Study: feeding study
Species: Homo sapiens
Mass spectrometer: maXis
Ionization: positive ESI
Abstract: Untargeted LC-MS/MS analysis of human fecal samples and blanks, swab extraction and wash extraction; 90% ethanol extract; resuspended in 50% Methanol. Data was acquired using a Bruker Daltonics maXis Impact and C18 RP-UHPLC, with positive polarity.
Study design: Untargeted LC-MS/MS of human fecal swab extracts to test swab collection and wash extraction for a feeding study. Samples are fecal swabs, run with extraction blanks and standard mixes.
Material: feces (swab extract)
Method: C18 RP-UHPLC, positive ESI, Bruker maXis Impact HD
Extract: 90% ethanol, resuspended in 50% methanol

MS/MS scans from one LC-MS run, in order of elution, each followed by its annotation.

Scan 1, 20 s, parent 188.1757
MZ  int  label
84.0805  1.00  C5H10N+
100.0755  0.17  C5H10NO+ (loss of C4H12N2)
130.0866  0.14
70.0657  0.14  C4H8N+
144.1075  0.13
114.0919  0.12  C6H12NO+ (loss of C3H10N2)
72.0810  0.09  C4H10N+
142.0851  0.09
98.0611  0.09  C5H8NO+ (loss of C4H14N2)
82.0655  0.08  C5H8N+
96.0801  0.08  C6H10N+ (loss of C3H12N2O)
186.1300  0.08
129.1032  0.07  C6H13N2O+ (loss of C3H9N)
98.0970  0.07  C6H12N+ (loss of C3H10N2O)
Annotation: Likely formula C9H21N3O ([M+H]+, ion C9H22N3O+).

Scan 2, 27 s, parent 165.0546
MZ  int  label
95.0493  1.00  C6H7O+ (loss of C3H2O2)
91.0545  0.45  C7H7+ (loss of C2H2O3)
123.0442  0.39  C7H7O2+ (loss of C2H2O)
119.0490  0.30  C8H7O+ (loss of CH2O2)
77.0384  0.29  C6H5+ (loss of C3H4O3)
149.0475  0.17
105.0450  0.15
107.0500  0.10  C7H7O+ (loss of C2H2O2)
96.0519  0.08
84.0803  0.07
120.0581  0.06
120.0804  0.06
94.0401  0.06
103.0538  0.05  C8H7+ (loss of CH2O3)
Annotation: Composition C9H9O3+; not identified further.

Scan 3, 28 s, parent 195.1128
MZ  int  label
195.1126  1.00  precursor
125.0711  0.81  C6H9N2O+ (loss of C4H6O)
167.1176  0.78  C9H15N2O+ (loss of CO)
98.0595  0.47  C5H8NO+ (loss of C5H7NO)
70.0651  0.29  C4H8N+
122.0956  0.20  C8H12N+ (loss of C2H3NO2)
84.0807  0.13  C5H10N+
186.1481  0.13
154.0753  0.12
126.0755  0.10
82.0649  0.09  C5H8N+
168.1221  0.09
153.0662  0.08  C7H9N2O2+ (loss of C3H6)
99.0664  0.07
Annotation: Composition C10H15N2O2+; not identified further. Likely class: Carboxylic acids and derivatives.

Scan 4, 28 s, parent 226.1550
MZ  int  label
209.1287  1.00  C11H17N2O2+ (loss of NH3)
125.0708  0.96  C6H9N2O+
154.0735  0.54
181.1341  0.19  C10H17N2O+ (loss of CH3NO)
70.0652  0.13  C4H8N+
84.0810  0.12  C5H10N+
210.1314  0.11
226.1551  0.08  precursor
180.1030  0.07  C10H14NO2+ (loss of CH6N2)
112.0757  0.07  C6H10NO+
126.0739  0.07
153.0664  0.07  C7H9N2O2+ (loss of C4H11N)
135.0682  0.06
123.0447  0.05  C7H7O2+
Annotation: Likely formula C11H19N3O2 ([M+H]+, ion C11H20N3O2+). Likely class: Carboxylic acids and derivatives.
Candidates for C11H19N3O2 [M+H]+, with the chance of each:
NCCCCC1NC(=O)C2CCCN2C1=O (0.30)
none of these (0.70)

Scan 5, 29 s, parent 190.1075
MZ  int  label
144.1017  1.00  C7H14NO2+ (loss of CH2O2)
98.0962  0.52  C6H12N+ (loss of C2H4O4)
88.0394  0.23  C3H6NO2+
145.1051  0.10
69.0696  0.09  C5H9+
144.1371  0.07
116.1070  0.04  C6H14NO+ (loss of C2H2O3)
84.0802  0.03
Annotation: Composition C8H16NO4+; not identified further. Likely class: Carboxylic acids and derivatives.

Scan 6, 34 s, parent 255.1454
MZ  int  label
195.1131  1.00  C10H15N2O2+ (loss of CH4N2O)
167.1182  0.40  C9H15N2O+ (loss of C2H4N2O2)
125.0710  0.25  C6H9N2O+
238.1194  0.18  C11H16N3O3+ (loss of NH3)
98.0598  0.13  C5H8NO+
196.1163  0.11
70.0653  0.06  C4H8N+
168.1217  0.04
113.0708  0.04
Annotation: Composition C11H19N4O3+; not identified further.
Candidates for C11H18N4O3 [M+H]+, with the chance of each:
NC(O)=NCCCC1NC(=O)C2CCCN2C1=O (in silico) (0.12)
none of these (0.88)

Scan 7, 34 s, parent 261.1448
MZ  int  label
128.1069  1.00  C7H14NO+
86.0961  0.59  C5H12N+
160.0762  0.16  C10H10NO+
84.0810  0.14  C5H10N+
148.0600  0.13  C5H10NO4+
100.0399  0.13  C4H6NO2+
114.0907  0.12  C6H12NO+
146.0447  0.12  C5H8NO4+
102.0553  0.09  C4H8NO2+
128.0344  0.09  C5H6NO3+
129.1102  0.08
98.0592  0.08  C5H8NO+
84.0437  0.07  C4H6NO+
157.0603  0.07  C6H9N2O3+
Annotation: Likely formula C11H20N2O5 ([M+H]+, ion C11H21N2O5+). Likely class: Carboxylic acids and derivatives.

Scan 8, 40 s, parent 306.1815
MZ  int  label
195.1127  1.00  C10H15N2O2+
96.0811  0.28  C6H10N+
84.0806  0.28  C5H10N+
167.1178  0.27  C9H15N2O+
289.1521  0.19  C16H21N2O3+ (loss of NH3)
120.0810  0.18  C8H10N+
125.0712  0.16  C6H9N2O+
187.1504  0.14
126.0907  0.14  C7H12NO+
128.1068  0.14  C7H14NO+
188.1274  0.10  C9H18NO3+
98.0589  0.10  C5H8NO+
98.0968  0.09  C6H12N+
186.1512  0.08
Annotation: Best ion formula, uncertain: C16H24N3O3+.

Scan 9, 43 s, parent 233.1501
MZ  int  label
144.0807  1.00  C10H10N+ (loss of H11NO4)
120.0804  0.29  C8H10N+
132.0804  0.25  C9H10N+
207.1140  0.18
146.0962  0.18
84.0814  0.15  C5H10N+
86.0966  0.13  C5H12N+
178.0867  0.12
74.0593  0.11  C3H8NO+
115.0539  0.09  C9H7+
161.1067  0.09  C10H13N2+ (loss of H8O4)
88.0384  0.08  C3H6NO2+
130.0854  0.07  C6H12NO2+
130.0646  0.06  C9H8N+
Annotation: Likely formula C10H20N2O4 ([M+H]+, ion C10H21N2O4+). Likely class: Carboxylic acids and derivatives.

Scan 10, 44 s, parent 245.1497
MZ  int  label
128.1068  1.00  C7H14NO+
86.0965  0.22  C5H12N+
86.0603  0.14  C4H8NO+
132.0657  0.14  C5H10NO3+
100.1112  0.13  C6H14N+
129.1097  0.11
84.0812  0.09  C5H10N+
72.0444  0.05  C3H6NO+
108.0801  0.04  C7H10N+
110.0963  0.04  C7H12N+
141.1048  0.04
110.0227  0.04
123.0808  0.03
70.0640  0.03
Annotation: Likely formula C11H20N2O4 ([M+H]+, ion C11H21N2O4+). Likely class: Carboxylic acids and derivatives.

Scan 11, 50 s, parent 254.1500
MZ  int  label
195.1132  1.00  C10H15N2O2+ (loss of C2H5NO)
167.1176  0.26  C9H15N2O+ (loss of C3H5NO2)
125.0703  0.15  C6H9N2O+
196.1166  0.12
98.0600  0.08  C5H8NO+
Annotation: Likely formula C12H19N3O3 ([M+H]+, ion C12H20N3O3+). Likely class: Carboxylic acids and derivatives.
Candidates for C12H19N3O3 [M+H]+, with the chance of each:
CC(=O)NCCCC1NC(=O)C2CCCN2C1=O (in silico) (0.22)
none of these (0.78)

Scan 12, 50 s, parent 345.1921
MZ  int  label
328.1646  1.00  C18H22N3O3+ (loss of NH3)
96.0807  0.72  C6H10N+
84.0806  0.43  C5H10N+
186.1473  0.33
144.0811  0.31  C10H10N+
188.0701  0.31  C11H10NO2+
159.0909  0.28  C10H11N2+
113.1069  0.22  C6H13N2+
141.1025  0.20  C7H13N2O+
329.1654  0.19
156.0784  0.18
157.0828  0.14
130.0643  0.14  C9H8N+
345.1919  0.12  precursor
Annotation: Likely formula C18H24N4O3 ([M+H]+, ion C18H25N4O3+). Likely class: Carboxylic acids and derivatives.

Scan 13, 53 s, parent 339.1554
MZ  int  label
130.0861  1.00  C6H12NO2+
84.0808  0.28  C5H10N+
194.0822  0.23  C10H12NO3+
148.0758  0.18  C9H10NO+
136.0761  0.07  C8H10NO+
131.0902  0.07
120.0796  0.07  C8H10N+
135.0665  0.05  C5H11O4+
195.0841  0.04
128.0708  0.03
130.0651  0.03
Annotation: Likely formula C16H22N2O6 ([M+H]+, ion C16H23N2O6+). Likely class: Carboxylic acids and derivatives.

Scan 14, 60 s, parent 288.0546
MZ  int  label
180.9951  1.00  C8H5O3S+
149.0052  0.86  C8H5OS+
206.0255  0.77  C10H8NO2S+ (loss of CH6O4)
183.0118  0.40  C8H7O3S+
109.0294  0.33  C6H5O2+
165.0016  0.31  C8H5O2S+
224.0359  0.24  C10H10NO3S+ (loss of CH2O2 + H2O)
191.0036  0.21
155.0130  0.18
153.0020  0.18  C7H5O2S+
193.0152  0.17
197.0257  0.16  C9H9O3S+ (loss of C2H5NO3)
84.0784  0.14
270.0433  0.14  C11H12NO5S+ (loss of H2O)
Annotation: Likely formula C11H13NO6S ([M+H]+, ion C11H14NO6S+).

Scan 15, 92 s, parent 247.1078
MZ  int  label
156.0810  1.00  C11H10N+ (loss of C2H5NO3)
129.0695  0.41  C10H9+
132.0804  0.29  C9H10N+
130.0670  0.19  C9H8N+
170.0595  0.16  C11H8NO+ (loss of C2H7NO2)
120.0804  0.15  C8H10N+
146.0588  0.14  C9H8NO+
144.0817  0.13  C10H10N+
174.0919  0.10  C11H12NO+ (loss of C2H3NO2)
184.0759  0.10  C12H10NO+ (loss of CH5NO2)
157.0854  0.09
188.0710  0.07  C11H10NO2+ (loss of C2H5NO)
128.0610  0.05
168.0813  0.05  C12H10N+ (loss of CH5NO3)
Annotation: Likely formula C13H14N2O3 ([M+H]+, ion C13H15N2O3+).
Candidates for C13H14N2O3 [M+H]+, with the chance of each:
O=C(O)C1Cc2c([nH]c3ccccc23)C(CO)N1 (0.38)
3-(2-acetyl-1H-indol-3-yl)-2-aminopropanoic acid, CC(=O)c1[nH]c2ccccc2c1CC(N)C(=O)O (0.04)
3-(3-acetylindol-3-yl)-2-aminopropanoic acid, CC(=O)C1(CC(N)C(=O)O)C=Nc2ccccc21 (0.03)
none of these (0.55)

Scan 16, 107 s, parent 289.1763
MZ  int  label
130.0862  1.00  C6H12NO2+
84.0804  0.48  C5H10N+
109.0646  0.12  C7H9O+
144.1031  0.12  C7H14NO2+
86.0950  0.07  C5H12N+
70.0652  0.06  C4H8N+
175.0816  0.06
123.0856  0.06
165.0998  0.05
181.1290  0.05
193.1311  0.05
161.0900  0.05
140.0819  0.05
107.0515  0.05
Annotation: Likely formula C13H24N2O5 ([M+H]+, ion C13H25N2O5+). Likely class: Carboxylic acids and derivatives.

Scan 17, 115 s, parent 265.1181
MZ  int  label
130.0496  1.00  C5H8NO3+ (*C(CCC(=N)O)C(=O)O)
84.0442  0.54  C4H6NO+
91.0542  0.54  C7H7+ benzyl/tropylium
136.0757  0.20  C8H10NO+ (*N=C(O)Cc1ccccc1)
129.0659  0.08  C5H9N2O2+
147.0755  0.08  C5H11N2O3+
131.0520  0.08
92.0584  0.04
83.0591  0.04  C4H7N2+
120.0801  0.04
85.0466  0.04
Annotation: C13H16N2O4, seen as [M+H]+. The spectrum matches Phenylacetylglutamine, N=C(O)CCC(N=C(O)Cc1ccccc1)C(=O)O (MSI level 2). (Organic acids and derivatives / Carboxylic acids and derivatives)

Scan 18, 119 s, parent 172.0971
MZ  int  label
126.0916  1.00  C7H12NO+ (loss of CH2O2)
84.0813  0.27  C5H10N+ (loss of C3H4O3)
98.0954  0.11  C6H12N+ (loss of C2H2O3)
132.0022  0.08
127.0959  0.07
69.0334  0.07  C4H5O+
130.0864  0.06  C6H12NO2+ (loss of C2H2O)
99.0011  0.06
115.0066  0.05
123.0207  0.04
97.9908  0.04
106.9925  0.04
91.0539  0.04
122.0195  0.04
Annotation: Likely formula C8H13NO3 ([M+H]+, ion C8H14NO3+).

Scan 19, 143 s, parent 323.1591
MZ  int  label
130.0863  1.00  C6H12NO2+
84.0798  0.27  C5H10N+
164.0726  0.24  C9H10NO2+
132.0824  0.14  C9H10N+
136.0765  0.08  C8H10NO+
123.0794  0.06
109.1002  0.05  C8H13+
131.0934  0.04
91.0536  0.04  C7H7+
120.0810  0.04  C8H10N+
121.1019  0.04
171.0920  0.04
165.1007  0.04
178.0864  0.04
Annotation: Likely formula C16H22N2O5 ([M+H]+, ion C16H23N2O5+). Likely class: Carboxylic acids and derivatives.
Candidates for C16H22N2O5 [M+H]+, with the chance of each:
CC(C)C(NCC(=O)O)C(=O)NC(Cc1ccccc1)C(=O)O (in silico) (0.14)
CC(C)C(NCC(=O)NC(Cc1ccccc1)C(=O)O)C(=O)O (in silico) (0.03)
none of these (0.83)

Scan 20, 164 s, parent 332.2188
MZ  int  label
173.1277  1.00  C8H17N2O2+
110.0961  0.23  C7H12N+
127.1241  0.15  C7H15N2+
174.1321  0.13
86.0975  0.11  C5H12N+
84.0791  0.09  C5H10N+
172.1366  0.06
144.1019  0.05  C7H14NO2+
123.0818  0.05
157.1076  0.05
149.0618  0.05
96.0808  0.04  C6H10N+
123.0464  0.04
163.0275  0.04
Annotation: Likely formula C15H29N3O5 ([M+H]+, ion C15H30N3O5+). Likely class: Carboxylic acids and derivatives.
